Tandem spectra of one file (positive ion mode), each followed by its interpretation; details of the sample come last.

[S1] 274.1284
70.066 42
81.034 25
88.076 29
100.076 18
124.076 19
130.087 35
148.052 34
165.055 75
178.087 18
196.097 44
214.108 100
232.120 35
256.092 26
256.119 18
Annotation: No annotation. Eluted at 414 s.

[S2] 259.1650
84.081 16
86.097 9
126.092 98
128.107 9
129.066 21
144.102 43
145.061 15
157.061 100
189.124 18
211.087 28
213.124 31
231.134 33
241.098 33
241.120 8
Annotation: Ion C12H23N2O4+, likely [M+H]+ of C12H22N2O4; structure open. (p = 0.95). Eluted at 416 s.
Annotated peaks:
m/z 84.081 C5H10N+
m/z 86.097 C5H12N+
m/z 126.092 C7H12NO+
m/z 128.107 C7H14NO+
m/z 129.066 C5H9N2O2+
m/z 144.102 C7H14NO2+
m/z 145.061 C5H9N2O3+
m/z 157.061 C6H9N2O3+
m/z 189.124 C8H17N2O3+
m/z 213.124 C10H17N2O3+

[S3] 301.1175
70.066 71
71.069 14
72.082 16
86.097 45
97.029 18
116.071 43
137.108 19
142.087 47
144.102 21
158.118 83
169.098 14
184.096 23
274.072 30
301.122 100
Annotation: No annotation. Eluted at 410 s.

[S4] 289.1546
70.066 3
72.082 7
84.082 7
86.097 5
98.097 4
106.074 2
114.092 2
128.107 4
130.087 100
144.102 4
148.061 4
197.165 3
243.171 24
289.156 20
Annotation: Best ion formula, uncertain: C16H21N2O3+. (p = 0.55). Eluted at 424 s.
Annotated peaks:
m/z 72.082 C4H10N+
m/z 84.082 C5H10N+
m/z 86.097 C5H12N+
m/z 128.107 C7H14NO+
m/z 130.087 C6H12NO2+
m/z 144.102 C7H14NO2+
m/z 289.156 C16H21N2O3+ precursor

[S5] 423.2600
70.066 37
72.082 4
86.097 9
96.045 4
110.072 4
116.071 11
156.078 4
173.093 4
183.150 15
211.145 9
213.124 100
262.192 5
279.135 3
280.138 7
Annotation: Ion C21H35N4O5+, likely [M+H]+ of C21H34N4O5; structure open. Class: Polypeptides. (p = 0.99). Eluted at 414 s.
Annotated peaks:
m/z 70.066 C4H8N+
m/z 86.097 C5H12N+
m/z 110.072 C5H8N3+
m/z 116.071 C5H10NO2+
m/z 183.150 C10H19N2O+
m/z 211.145 C11H19N2O2+
m/z 213.124 C10H17N2O3+
m/z 262.192 C15H24N3O+

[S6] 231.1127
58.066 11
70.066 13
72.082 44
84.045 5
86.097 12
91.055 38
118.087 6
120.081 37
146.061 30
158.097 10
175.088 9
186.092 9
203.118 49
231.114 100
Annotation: The ion is C13H15N2O2+. (p = 1.00). Eluted at 426 s.
Annotated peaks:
m/z 58.066 C3H8N+
m/z 70.066 C4H8N+
m/z 72.082 C4H10N+
m/z 84.045 C4H6NO+
m/z 91.055 C7H7+
m/z 120.081 C8H10N+
m/z 146.061 C9H8NO+
m/z 158.097 C11H12N+
m/z 175.088 C10H11N2O+
m/z 186.092 C12H12NO+
m/z 203.118 C12H15N2O+
m/z 231.114 C13H15N2O2+ precursor

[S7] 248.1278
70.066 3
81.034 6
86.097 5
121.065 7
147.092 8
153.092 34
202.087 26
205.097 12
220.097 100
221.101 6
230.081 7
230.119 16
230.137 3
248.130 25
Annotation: The ion is C14H18NO3+. (p = 0.97). Eluted at 403 s.
Annotated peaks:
m/z 81.034 C5H5O+
m/z 86.097 C5H12N+
m/z 121.065 C8H9O+
m/z 153.092 C9H13O2+
m/z 202.087 C12H12NO2+
m/z 220.097 C12H14NO3+
m/z 230.119 C14H16NO2+
m/z 248.130 C14H18NO3+ precursor

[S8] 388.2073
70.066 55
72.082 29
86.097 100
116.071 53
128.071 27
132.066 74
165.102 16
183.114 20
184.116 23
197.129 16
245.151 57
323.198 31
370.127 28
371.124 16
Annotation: Ion C17H30N3O7+, likely [M+H]+ of C17H29N3O7; structure open. (p = 0.93). Eluted at 423 s.
Annotated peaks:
m/z 70.066 C4H8N+
m/z 72.082 C4H10N+
m/z 86.097 C5H12N+
m/z 116.071 C5H10NO2+
m/z 128.071 C6H10NO2+
m/z 132.066 C5H10NO3+
m/z 165.102 C9H13N2O+
m/z 183.114 C9H15N2O2+
m/z 197.129 C10H17N2O2+
m/z 245.151 C11H21N2O4+

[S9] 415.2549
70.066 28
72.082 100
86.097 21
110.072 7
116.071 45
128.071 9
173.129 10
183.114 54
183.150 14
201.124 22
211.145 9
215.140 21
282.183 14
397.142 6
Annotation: Ion C19H35N4O6+, likely [M+H]+ of C19H34N4O6; structure open. (p = 0.99). Eluted at 419 s.
Annotated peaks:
m/z 70.066 C4H8N+
m/z 72.082 C4H10N+
m/z 86.097 C5H12N+
m/z 110.072 C5H8N3+
m/z 116.071 C5H10NO2+
m/z 128.071 C6H10NO2+
m/z 173.129 C8H17N2O2+
m/z 183.114 C9H15N2O2+
m/z 183.150 C10H19N2O+
m/z 201.124 C9H17N2O3+
m/z 211.145 C11H19N2O2+
m/z 215.140 C10H19N2O3+
m/z 282.183 C14H24N3O3+

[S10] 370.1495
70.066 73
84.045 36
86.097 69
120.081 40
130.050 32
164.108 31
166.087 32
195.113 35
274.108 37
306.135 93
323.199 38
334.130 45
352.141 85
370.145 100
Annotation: Unassigned. Eluted at 404 s.

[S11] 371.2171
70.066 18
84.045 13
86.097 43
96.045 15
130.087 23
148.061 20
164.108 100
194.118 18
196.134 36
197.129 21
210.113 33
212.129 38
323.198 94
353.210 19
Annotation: Ion C18H31N2O6+, likely [M+H]+ of C18H30N2O6; structure open. (p = 0.88). Eluted at 432 s.
Annotated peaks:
m/z 70.066 C4H8N+
m/z 84.045 C4H6NO+
m/z 86.097 C5H12N+
m/z 96.045 C5H6NO+
m/z 130.087 C6H12NO2+
m/z 148.061 C5H10NO4+
m/z 164.108 C10H14NO+
m/z 194.118 C11H16NO2+
m/z 196.134 C11H18NO2+
m/z 197.129 C10H17N2O2+
m/z 210.113 C11H16NO3+
m/z 212.129 C11H18NO3+
m/z 323.198 C17H27N2O4+
m/z 353.210 C18H29N2O5+

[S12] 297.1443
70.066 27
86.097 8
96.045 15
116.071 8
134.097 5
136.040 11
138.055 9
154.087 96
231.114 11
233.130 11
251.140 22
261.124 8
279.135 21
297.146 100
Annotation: Ion C14H21N2O5+, likely [M+H]+ of C14H20N2O5; structure open. (p = 0.72). Eluted at 419 s.
Annotated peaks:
m/z 70.066 C4H8N+
m/z 86.097 C5H12N+
m/z 96.045 C5H6NO+
m/z 116.071 C5H10NO2+
m/z 134.097 C9H12N+
m/z 136.040 C7H6NO2+
m/z 138.055 C7H8NO2+
m/z 154.087 C8H12NO2+
m/z 231.114 C13H15N2O2+
m/z 233.130 C13H17N2O2+
m/z 251.140 C13H19N2O3+
m/z 261.124 C14H17N2O3+
m/z 279.135 C14H19N2O4+
m/z 297.146 C14H21N2O5+ precursor

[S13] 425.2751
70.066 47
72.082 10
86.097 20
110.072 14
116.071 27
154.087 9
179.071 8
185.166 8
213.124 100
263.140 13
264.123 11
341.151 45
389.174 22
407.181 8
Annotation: Ion C21H37N4O5+, likely [M+H]+ of C21H36N4O5; structure open. (p = 0.99). Eluted at 411 s.
Annotated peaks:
m/z 70.066 C4H8N+
m/z 72.082 C4H10N+
m/z 86.097 C5H12N+
m/z 110.072 C5H8N3+
m/z 116.071 C5H10NO2+
m/z 154.087 C8H12NO2+
m/z 179.071 C10H11O3+
m/z 185.166 C10H21N2O+
m/z 213.124 C10H17N2O3+
m/z 263.140 C14H19N2O3+
m/z 264.123 C14H18NO4+

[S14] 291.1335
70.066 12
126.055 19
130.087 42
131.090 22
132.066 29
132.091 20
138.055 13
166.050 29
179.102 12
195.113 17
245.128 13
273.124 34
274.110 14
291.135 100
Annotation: Best ion formula, uncertain: C15H19N2O4+. (p = 0.81). Eluted at 403 s.
Annotated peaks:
m/z 70.066 C4H8N+
m/z 126.055 C6H8NO2+
m/z 130.087 C6H12NO2+
m/z 132.066 C5H10NO3+
m/z 138.055 C7H8NO2+
m/z 166.050 C8H8NO3+
m/z 195.113 C10H15N2O2+
m/z 273.124 C15H17N2O3+
m/z 291.135 C15H19N2O4+ precursor

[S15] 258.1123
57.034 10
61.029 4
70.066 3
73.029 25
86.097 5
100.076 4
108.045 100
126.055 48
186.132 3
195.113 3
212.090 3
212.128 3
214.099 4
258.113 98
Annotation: The ion is C15H16NO3+. (p = 0.99). Eluted at 404 s.
Annotated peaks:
m/z 57.034 C3H5O+
m/z 73.029 C3H5O2+
m/z 108.045 C6H6NO+
m/z 126.055 C6H8NO2+
m/z 258.113 C15H16NO3+ precursor

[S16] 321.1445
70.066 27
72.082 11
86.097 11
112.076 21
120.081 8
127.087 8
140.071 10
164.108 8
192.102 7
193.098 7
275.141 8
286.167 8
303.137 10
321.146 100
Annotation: The ion is C16H21N2O5+. Class: Carboxylic acids and derivatives. (p = 1.00). Eluted at 436 s.
Annotated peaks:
m/z 70.066 C4H8N+
m/z 72.082 C4H10N+
m/z 86.097 C5H12N+
m/z 112.076 C6H10NO+
m/z 120.081 C8H10N+
m/z 127.087 C6H11N2O+
m/z 140.071 C7H10NO2+
m/z 164.108 C10H14NO+
m/z 192.102 C11H14NO2+
m/z 193.098 C10H13N2O2+
m/z 275.141 C15H19N2O3+
m/z 321.146 C16H21N2O5+ precursor

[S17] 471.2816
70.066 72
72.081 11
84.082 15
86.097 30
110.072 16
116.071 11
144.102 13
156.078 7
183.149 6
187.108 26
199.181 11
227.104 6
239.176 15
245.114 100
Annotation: Ion C22H39N4O7+, likely [M+H]+ of C22H38N4O7; structure open. Class: Polypeptides. (p = 0.99). Eluted at 406 s.
Annotated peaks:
m/z 70.066 C4H8N+
m/z 72.081 C4H10N+
m/z 84.082 C5H10N+
m/z 86.097 C5H12N+
m/z 110.072 C5H8N3+
m/z 116.071 C5H10NO2+
m/z 144.102 C7H14NO2+
m/z 156.078 C6H10N3O2+
m/z 183.149 C10H19N2O+
m/z 187.108 C8H15N2O3+
m/z 199.181 C11H23N2O+
m/z 227.104 C10H15N2O4+
m/z 239.176 C13H23N2O2+
m/z 245.114 C10H17N2O5+

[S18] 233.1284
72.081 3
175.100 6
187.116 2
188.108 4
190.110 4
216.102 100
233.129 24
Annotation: The ion is C13H17N2O2+. (p = 0.93). Eluted at 401 s.
Annotated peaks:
m/z 188.108 C12H14NO+
m/z 216.102 C13H14NO2+
m/z 233.129 C13H17N2O2+ precursor

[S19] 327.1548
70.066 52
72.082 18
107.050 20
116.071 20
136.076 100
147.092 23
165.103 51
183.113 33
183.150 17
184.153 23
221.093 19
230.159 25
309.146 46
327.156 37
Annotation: Ion C15H23N2O6+, likely [M+H]+ of C15H22N2O6; structure open. (p = 0.83). Eluted at 419 s.
Annotated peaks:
m/z 70.066 C4H8N+
m/z 72.082 C4H10N+
m/z 107.050 C7H7O+
m/z 116.071 C5H10NO2+
m/z 136.076 C8H10NO+
m/z 147.092 C9H11N2+
m/z 165.103 C9H13N2O+
m/z 183.113 C9H15N2O2+
m/z 183.150 C10H19N2O+
m/z 221.093 C11H13N2O3+
m/z 309.146 C15H21N2O5+
m/z 327.156 C15H23N2O6+ precursor

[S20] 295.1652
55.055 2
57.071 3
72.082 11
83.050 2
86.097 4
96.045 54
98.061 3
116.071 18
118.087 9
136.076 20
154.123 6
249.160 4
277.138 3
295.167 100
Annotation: Best ion formula, uncertain: C15H23N2O4+. Another ion of the same compound would help confirm this. (p = 0.77). Eluted at 421 s.
Annotated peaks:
m/z 57.071 C4H9+
m/z 72.082 C4H10N+
m/z 83.050 C5H7O+
m/z 86.097 C5H12N+
m/z 96.045 C5H6NO+
m/z 98.061 C5H8NO+
m/z 116.071 C5H10NO2+
m/z 118.087 C5H12NO2+
m/z 136.076 C8H10NO+
m/z 154.123 C9H16NO+
m/z 249.160 C14H21N2O2+
m/z 295.167 C15H23N2O4+ precursor

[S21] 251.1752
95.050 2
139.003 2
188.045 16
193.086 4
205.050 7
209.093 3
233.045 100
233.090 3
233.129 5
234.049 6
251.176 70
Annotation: No annotation. Eluted at 417 s.

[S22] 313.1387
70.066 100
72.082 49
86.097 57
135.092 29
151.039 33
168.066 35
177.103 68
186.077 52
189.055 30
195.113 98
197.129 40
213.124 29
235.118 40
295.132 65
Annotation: Best ion formula, uncertain: C14H21N2O6+. (p = 0.72). Eluted at 423 s.
Annotated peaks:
m/z 70.066 C4H8N+
m/z 72.082 C4H10N+
m/z 86.097 C5H12N+
m/z 135.092 C8H11N2+
m/z 151.039 C8H7O3+
m/z 168.066 C8H10NO3+
m/z 177.103 C10H13N2O+
m/z 186.077 C8H12NO4+
m/z 189.055 C11H9O3+
m/z 195.113 C10H15N2O2+
m/z 197.129 C10H17N2O2+
m/z 213.124 C10H17N2O3+
m/z 235.118 C10H19O6+

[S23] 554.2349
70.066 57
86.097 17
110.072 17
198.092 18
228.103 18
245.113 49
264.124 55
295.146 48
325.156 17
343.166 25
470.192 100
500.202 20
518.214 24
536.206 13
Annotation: Ion C25H36N3O11+, likely [M+H]+ of C25H35N3O11; structure open. Class: Carboxylic acids and derivatives. (p = 0.97). Eluted at 419 s.
Annotated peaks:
m/z 70.066 C4H8N+
m/z 86.097 C5H12N+
m/z 110.072 C5H8N3+
m/z 198.092 C13H12NO+
m/z 228.103 C14H14NO2+
m/z 264.124 C14H18NO4+
m/z 295.146 C18H19N2O2+
m/z 325.156 C19H21N2O3+
m/z 343.166 C19H23N2O4+
m/z 470.192 C21H30N2O10+•
m/z 500.202 C22H32N2O11+•
m/z 518.214 C25H32N3O9+

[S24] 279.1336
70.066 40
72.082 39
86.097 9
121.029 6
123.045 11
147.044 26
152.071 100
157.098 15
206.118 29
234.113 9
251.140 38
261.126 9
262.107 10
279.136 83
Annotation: The ion is C14H19N2O4+. Class: Carboxylic acids and derivatives. May be an in-source fragment. (p = 1.00). Eluted at 412 s.
Annotated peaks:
m/z 70.066 C4H8N+
m/z 72.082 C4H10N+
m/z 86.097 C5H12N+
m/z 121.029 C7H5O2+
m/z 123.045 C7H7O2+
m/z 147.044 C9H7O2+
m/z 152.071 C8H10NO2+
m/z 157.098 C7H13N2O2+
m/z 206.118 C12H16NO2+
m/z 234.113 C13H16NO3+
m/z 251.140 C13H19N2O3+
m/z 261.126 C14H17N2O3+
m/z 279.136 C14H19N2O4+ precursor

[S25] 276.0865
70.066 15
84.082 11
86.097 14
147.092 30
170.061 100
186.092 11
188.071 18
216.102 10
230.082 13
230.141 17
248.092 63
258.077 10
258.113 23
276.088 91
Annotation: Best ion formula, uncertain: C14H14NO5+. (p = 0.79). Eluted at 420 s.
Annotated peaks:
m/z 70.066 C4H8N+
m/z 170.061 C11H8NO+
m/z 186.092 C12H12NO+
m/z 188.071 C11H10NO2+
m/z 230.082 C13H12NO3+
m/z 248.092 C13H14NO4+
m/z 258.077 C14H12NO4+
m/z 276.088 C14H14NO5+ precursor

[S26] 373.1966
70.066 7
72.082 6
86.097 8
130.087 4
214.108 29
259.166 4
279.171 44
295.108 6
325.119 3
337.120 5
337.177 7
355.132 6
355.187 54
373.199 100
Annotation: Ion C17H29N2O7+, likely [M+H]+ of C17H28N2O7; structure open. (p = 0.84). Eluted at 431 s.
Annotated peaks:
m/z 70.066 C4H8N+
m/z 72.082 C4H10N+
m/z 86.097 C5H12N+
m/z 130.087 C6H12NO2+
m/z 214.108 C10H16NO4+
m/z 259.166 C12H23N2O4+
m/z 279.171 C15H23N2O3+
m/z 337.177 C17H25N2O5+
m/z 355.187 C17H27N2O6+
m/z 373.199 C17H29N2O7+ precursor

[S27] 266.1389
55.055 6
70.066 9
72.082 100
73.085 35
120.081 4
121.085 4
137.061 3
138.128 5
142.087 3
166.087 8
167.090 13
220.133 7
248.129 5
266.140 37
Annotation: The ion is C14H20NO4+. Class: Carboxylic acids and derivatives. (p = 1.00). Eluted at 431 s.
Annotated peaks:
m/z 55.055 C4H7+
m/z 70.066 C4H8N+
m/z 72.082 C4H10N+
m/z 120.081 C8H10N+
m/z 138.128 C9H16N+
m/z 166.087 C9H12NO2+
m/z 220.133 C13H18NO2+
m/z 248.129 C14H18NO3+
m/z 266.140 C14H20NO4+ precursor

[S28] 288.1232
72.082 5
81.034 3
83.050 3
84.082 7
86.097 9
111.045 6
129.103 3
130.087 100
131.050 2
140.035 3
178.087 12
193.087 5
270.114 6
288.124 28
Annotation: Best ion formula, uncertain: C16H18NO4+. (p = 0.87). Eluted at 420 s.
Annotated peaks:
m/z 72.082 C4H10N+
m/z 84.082 C5H10N+
m/z 86.097 C5H12N+
m/z 111.045 C6H7O2+
m/z 130.087 C6H12NO2+
m/z 178.087 C10H12NO2+
m/z 193.087 C11H13O3+
m/z 270.114 C16H16NO3+
m/z 288.124 C16H18NO4+ precursor

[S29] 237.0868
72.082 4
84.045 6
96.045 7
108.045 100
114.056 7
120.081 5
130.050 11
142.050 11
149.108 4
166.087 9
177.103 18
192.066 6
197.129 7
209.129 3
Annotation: The ion is C11H13N2O4+. Class: Carboxylic acids and derivatives. (p = 0.99). Eluted at 424 s.
Annotated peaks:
m/z 84.045 C4H6NO+
m/z 96.045 C5H6NO+
m/z 108.045 C6H6NO+
m/z 114.056 C5H8NO2+
m/z 120.081 C8H10N+
m/z 130.050 C5H8NO3+
m/z 142.050 C6H8NO3+
m/z 166.087 C9H12NO2+
m/z 192.066 C10H10NO3+

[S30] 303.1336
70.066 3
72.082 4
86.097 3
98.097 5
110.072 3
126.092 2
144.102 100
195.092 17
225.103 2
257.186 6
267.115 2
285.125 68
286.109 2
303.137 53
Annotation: No confident match or formula. Eluted at 424 s.

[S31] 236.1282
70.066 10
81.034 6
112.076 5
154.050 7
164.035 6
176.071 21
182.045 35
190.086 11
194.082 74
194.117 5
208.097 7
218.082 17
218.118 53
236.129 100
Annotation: The ion is C13H18NO3+. (p = 1.00). Eluted at 411 s.
Annotated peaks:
m/z 70.066 C4H8N+
m/z 81.034 C5H5O+
m/z 112.076 C6H10NO+
m/z 154.050 C7H8NO3+
m/z 164.035 C8H6NO3+
m/z 176.071 C10H10NO2+
m/z 190.086 C11H12NO2+
m/z 194.082 C10H12NO3+
m/z 208.097 C11H14NO3+
m/z 218.118 C13H16NO2+
m/z 236.129 C13H18NO3+ precursor

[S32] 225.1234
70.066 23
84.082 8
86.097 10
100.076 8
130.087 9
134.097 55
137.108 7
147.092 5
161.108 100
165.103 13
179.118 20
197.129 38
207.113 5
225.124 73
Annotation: The ion is C11H17N2O3+. (p = 0.92). Eluted at 409 s.
Annotated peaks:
m/z 70.066 C4H8N+
m/z 84.082 C5H10N+
m/z 86.097 C5H12N+
m/z 100.076 C5H10NO+
m/z 130.087 C6H12NO2+
m/z 134.097 C9H12N+
m/z 137.108 C8H13N2+
m/z 147.092 C9H11N2+
m/z 161.108 C10H13N2+
m/z 165.103 C9H13N2O+
m/z 179.118 C10H15N2O+
m/z 197.129 C10H17N2O2+
m/z 207.113 C11H15N2O2+
m/z 225.124 C11H17N2O3+ precursor

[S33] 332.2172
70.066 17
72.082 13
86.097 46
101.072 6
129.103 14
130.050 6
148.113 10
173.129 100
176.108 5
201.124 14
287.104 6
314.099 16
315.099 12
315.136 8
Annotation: Ion C15H30N3O5+, likely [M+H]+ of C15H29N3O5; structure open. (p = 0.97). Eluted at 417 s.
Annotated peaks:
m/z 70.066 C4H8N+
m/z 72.082 C4H10N+
m/z 86.097 C5H12N+
m/z 101.072 C4H9N2O+
m/z 129.103 C6H13N2O+
m/z 130.050 C5H8NO3+
m/z 148.113 C10H14N+
m/z 173.129 C8H17N2O2+
m/z 176.108 C11H14NO+
m/z 201.124 C9H17N2O3+

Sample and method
Source given for the study: cereal vinegar sediment (food)
Instrument: Q Exactive HF-X
Method: positive mode, HSS T3, Q Exactive HF-X
Extract: 80% methanol
Material: cereal vinegar sediment
Data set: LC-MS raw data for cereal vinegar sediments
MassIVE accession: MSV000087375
